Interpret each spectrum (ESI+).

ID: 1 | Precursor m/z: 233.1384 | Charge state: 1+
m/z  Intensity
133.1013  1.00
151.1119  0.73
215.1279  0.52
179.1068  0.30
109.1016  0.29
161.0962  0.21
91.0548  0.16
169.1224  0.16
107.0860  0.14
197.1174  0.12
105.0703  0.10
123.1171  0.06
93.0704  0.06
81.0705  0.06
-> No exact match. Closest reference: Hydroxysebacic acid, O=C(O)CCCCCCC(O)CC(=O)O ([M+H]+ 219.1227), shifted by +14.0157 (+CH2). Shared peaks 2, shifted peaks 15. Ion C11H21O5+, neutral C11H20O5. Most simply one more CH2 (methylated form or homolog), position undetermined. The formula is firmer than the structure. RT 270 s.
Assigned peaks: 81.0705: C6H9+; 91.0548: C7H7+; 93.0704: C7H9+; 105.0703: C8H9+; 107.0860: C8H11+; 109.1016: C8H13+; 123.1171: C9H15+; 133.1013: C10H13+; 151.1119: C10H15O+ (loss of CH6O4); 161.0962: C11H13O+ (loss of H8O4); 169.1224: C10H17O2+ (loss of CH2O2 + H2O); 179.1068: C11H15O2+ (loss of 3 H2O); 197.1174: C11H17O3+ (loss of 2 H2O); 215.1279: C11H19O4+ (loss of H2O)

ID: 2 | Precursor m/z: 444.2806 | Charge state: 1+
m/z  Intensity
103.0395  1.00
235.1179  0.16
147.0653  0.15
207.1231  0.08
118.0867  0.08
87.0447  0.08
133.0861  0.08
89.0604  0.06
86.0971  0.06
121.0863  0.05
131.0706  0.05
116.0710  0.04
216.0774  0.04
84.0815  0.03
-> C19H42NO10+; most likely C19H38O10 as [M+NH4]+. No structure assigned. Class: Carboxylic acids and derivatives. (p = 0.95). RT 272 s.
Ranked candidates for C19H38O10 [M+NH4]+: CC(C)(C)OC(=O)COCCOCCOCCOCCOCCOCCOCO (in silico): 0.04; CC(C)OCCOCCOCCOCCOCCOCCOCCOCC(=O)O: 0.04; CCOC(=O)COCCOCCOCCOCCOCCOCCOCCOC: 0.03; none of these: 0.89
Assigned peaks: 87.0447: C4H7O2+; 89.0604: C4H9O2+; 103.0395: C4H7O3+; 121.0863: C5H13O3+; 131.0706: C6H11O3+; 133.0861: C6H13O3+; 147.0653: C6H11O4+; 207.1231: C9H19O5+; 235.1179: C10H19O6+

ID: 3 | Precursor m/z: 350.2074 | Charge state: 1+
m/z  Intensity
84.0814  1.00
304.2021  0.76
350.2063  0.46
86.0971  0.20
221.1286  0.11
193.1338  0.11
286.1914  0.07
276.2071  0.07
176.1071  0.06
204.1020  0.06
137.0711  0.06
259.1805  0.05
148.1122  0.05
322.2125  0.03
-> Tentative composition C18H28N3O4+. (p = 0.77). RT 272 s.
Assigned peaks: 84.0814: C5H10N+; 86.0971: C5H12N+; 137.0711: C7H9N2O+; 148.1122: C10H14N+; 176.1071: C11H14NO+; 193.1338: C11H17N2O+; 204.1020: C12H14NO2+; 221.1286: C12H17N2O2+; 259.1805: C16H23N2O+ (loss of C2H5NO3); 276.2071: C16H26N3O+ (loss of C2H2O3); 286.1914: C17H24N3O+ (loss of CH2O2 + H2O); 304.2021: C17H26N3O2+ (loss of CH2O2); 350.2063: precursor

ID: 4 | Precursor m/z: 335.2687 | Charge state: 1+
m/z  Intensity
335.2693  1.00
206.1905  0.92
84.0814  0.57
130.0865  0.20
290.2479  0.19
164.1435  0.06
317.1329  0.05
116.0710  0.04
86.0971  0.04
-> Composition C20H35N2O2+; not identified further. Class: Carboxylic acids and derivatives. (p = 0.99). RT 273 s.
Assigned peaks: 84.0814: C5H10N+; 116.0710: C5H10NO2+; 130.0865: C6H12NO2+; 164.1435: C11H18N+; 206.1905: C14H24N+; 290.2479: C19H32NO+ (loss of CH3NO); 335.2693: precursor

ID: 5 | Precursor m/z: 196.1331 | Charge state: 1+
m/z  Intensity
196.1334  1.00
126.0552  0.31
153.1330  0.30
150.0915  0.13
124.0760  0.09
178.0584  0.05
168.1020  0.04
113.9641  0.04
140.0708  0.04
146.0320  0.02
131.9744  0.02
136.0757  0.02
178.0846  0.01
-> Composition C11H18NO2+; not identified further. (p = 1.00). RT 270 s.
Assigned peaks: 124.0760: C7H10NO+ (loss of C4H8O); 126.0552: C6H8NO2+ (loss of C5H10); 136.0757: C8H10NO+ (loss of C3H8O); 140.0708: C7H10NO2+ (loss of C4H8); 150.0915: C9H12NO+ (loss of C2H6O); 168.1020: C9H14NO2+ (loss of C2H4); 196.1334: precursor

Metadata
Sample origin: Mus musculus
Mass spectrometer: Q Exactive
Study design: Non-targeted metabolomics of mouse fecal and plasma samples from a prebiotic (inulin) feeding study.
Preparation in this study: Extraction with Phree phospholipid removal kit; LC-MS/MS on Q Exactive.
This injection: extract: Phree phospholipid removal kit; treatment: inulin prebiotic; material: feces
Dataset: Plasma and Fecal Samples
